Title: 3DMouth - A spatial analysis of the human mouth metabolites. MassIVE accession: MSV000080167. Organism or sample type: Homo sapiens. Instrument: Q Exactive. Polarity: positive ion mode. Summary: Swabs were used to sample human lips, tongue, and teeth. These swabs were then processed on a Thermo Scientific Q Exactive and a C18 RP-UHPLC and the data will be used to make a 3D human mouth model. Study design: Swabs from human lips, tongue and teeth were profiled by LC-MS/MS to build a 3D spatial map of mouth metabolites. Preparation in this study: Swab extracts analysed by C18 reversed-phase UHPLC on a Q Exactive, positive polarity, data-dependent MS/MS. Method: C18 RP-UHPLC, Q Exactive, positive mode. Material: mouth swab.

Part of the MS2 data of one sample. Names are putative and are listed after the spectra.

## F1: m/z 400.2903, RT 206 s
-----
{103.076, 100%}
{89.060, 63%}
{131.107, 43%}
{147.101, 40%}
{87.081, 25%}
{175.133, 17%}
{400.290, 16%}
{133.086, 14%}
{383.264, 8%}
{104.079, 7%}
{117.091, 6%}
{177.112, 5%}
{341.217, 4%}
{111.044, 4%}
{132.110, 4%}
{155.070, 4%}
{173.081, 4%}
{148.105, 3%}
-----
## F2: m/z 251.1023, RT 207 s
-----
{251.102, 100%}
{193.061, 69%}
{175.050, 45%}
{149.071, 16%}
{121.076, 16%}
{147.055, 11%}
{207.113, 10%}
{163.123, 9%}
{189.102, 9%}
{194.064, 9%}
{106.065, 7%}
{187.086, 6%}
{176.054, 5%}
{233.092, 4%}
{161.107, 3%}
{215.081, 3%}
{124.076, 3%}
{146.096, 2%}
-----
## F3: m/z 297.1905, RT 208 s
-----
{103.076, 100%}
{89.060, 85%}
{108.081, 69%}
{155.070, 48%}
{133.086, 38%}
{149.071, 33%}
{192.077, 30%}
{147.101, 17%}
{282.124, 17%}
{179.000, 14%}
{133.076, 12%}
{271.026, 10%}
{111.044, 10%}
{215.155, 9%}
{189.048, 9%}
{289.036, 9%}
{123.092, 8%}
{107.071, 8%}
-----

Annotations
F1 (400.2903): Ion C18H42NO8+, likely [M+NH4]+ of C18H38O8; structure open. Class: Organooxygen compounds.
Fragment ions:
- 400.290 precursor
- 383.264 C18H39O8+ (NH3 lost)
- 341.217 C15H33O8+ (C3H9N lost)
- 177.112 C8H17O4+
- 175.133 C9H19O3+
- 147.101 C7H15O3+
- 131.107 C7H15O2+
- 117.091 C6H13O2+
- 111.044 C6H7O2+
- 103.076 C5H11O2+
- 89.060 C4H9O2+
- 87.081 C5H11O+
Chance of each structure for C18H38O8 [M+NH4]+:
- CCCOCCOCCOCCOCCOCCOCCOCCOC (0.30)
- COCCOCCOCCOCCOCCOCCOCCOC(C)C (0.09)
- other (0.61)
F2 (251.1023): The ion is C12H15N2O4+. (p = 1.00).
Fragment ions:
- 251.102 precursor
- 233.092 C12H13N2O3+ (H2O lost)
- 215.081 C12H11N2O2+ (2 H2O lost)
- 207.113 C11H15N2O2+ (CO2 lost)
- 193.061 C9H9N2O3+ (C3H6O lost)
- 189.102 C11H13N2O+ (CH2O3 lost)
- 187.086 C11H11N2O+ (CH2O2 + H2O lost)
- 175.050 C9H7N2O2+ (C3H8O2 lost)
- 163.123 C10H15N2+ (C2O4 lost)
- 161.107 C10H13N2+ (C2H2O4 lost)
- 149.071 C8H9N2O+
- 147.055 C8H7N2O+
- 124.076 C7H10NO+
- 121.076 C7H9N2+
- 106.065 C7H8N+
F3 (297.1905): Ion C13H29O7+, likely [M+H]+ of C13H28O7; structure open.
Fragment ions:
- 147.101 C7H15O3+
- 111.044 C6H7O2+
- 107.071 C4H11O3+
- 103.076 C5H11O2+
- 89.060 C4H9O2+
Chance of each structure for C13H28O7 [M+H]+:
- hexaethylene glycol monomethyl ether, COCCOCCOCCOCCOCCOCCO (0.44)
- other (0.56)
